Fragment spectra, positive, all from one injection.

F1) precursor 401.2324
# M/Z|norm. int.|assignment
57.0704|999|C4H9+
243.1013|938|C15H15O3+ (loss of C9H18O2)
289.1068|696|C16H17O5+ (loss of C8H16)
299.1634|678|C19H23O3+ (loss of C5H10O2)
314.1753|176|
327.1598|336|C20H23O4+ (loss of C4H10O)
341.2058|55|
345.1699|667|C20H25O5+ (loss of C4H8)
383.2235|129|C24H31O4+ (loss of H2O)
401.2290|271|C24H33O5+ (precursor)
ID: Composition C24H33O5+; not identified further. (p = 0.99). RT = 285 s

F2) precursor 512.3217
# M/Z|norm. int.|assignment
57.0704|412|C4H9+
179.1068|214|C11H15O2+
195.1018|482|C11H15O3+
207.1018|687|C12H15O3+
221.1176|292|C13H17O3+
239.1279|434|C13H19O4+
245.1172|999|C15H17O3+
277.1431|256|C16H21O4+
301.1793|537|
333.2057|458|C20H29O4+ (loss of C7H17NO4)
ID: Likely formula C27H42O8 ([M+NH4]+, ion C27H46NO8+). (p = 0.97). RT = 292 s

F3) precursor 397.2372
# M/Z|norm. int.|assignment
57.0704|999|C4H9+
80.9481|33|
101.0709|40|
119.0856|210|C9H11+
283.1322|86|C18H19O3+ (loss of C7H14O)
313.1796|37|
340.1666|155|C21H24O4+•
353.1744|29|
368.1960|62|
397.2382|273|C25H33O4+ (precursor)
ID: Tentative composition C25H33O4+. (p = 0.76). RT = 280 s

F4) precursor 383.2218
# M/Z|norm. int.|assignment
57.0704|240|C4H9+
80.9479|55|
101.0597|41|C5H9O2+
107.0854|39|
125.0963|115|C8H13O+
311.1274|68|C19H19O4+ (loss of C5H12)
327.1589|999|C20H23O4+ (loss of C4H8)
328.1624|87|
355.2268|52|C23H31O3+ (loss of CO)
383.2218|100|C24H31O4+ (precursor)
ID: Tentative composition C24H31O4+. (p = 0.69). RT = 283 s

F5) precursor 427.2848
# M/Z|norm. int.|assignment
57.0704|999|C4H9+
109.1015|94|C8H13+
167.1430|69|C11H19O+
195.1383|159|C12H19O2+
267.1381|139|C18H19O2+ (loss of C9H20O2)
271.2059|65|C19H27O+ (loss of C8H12O3)
323.2005|816|C22H27O2+ (loss of C5H12O2)
324.2044|116|
371.1477|155|
409.2736|293|C27H37O3+ (loss of H2O)
ID: Tentative composition C27H39O4+. (p = 0.83). RT = 277 s

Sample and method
Source given for the study: environmental samples
Acquired on: Q Exactive
Preparation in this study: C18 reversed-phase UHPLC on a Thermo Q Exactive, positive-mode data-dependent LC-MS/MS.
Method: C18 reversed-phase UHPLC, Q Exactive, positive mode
Title: EMP 500 Metabolomics
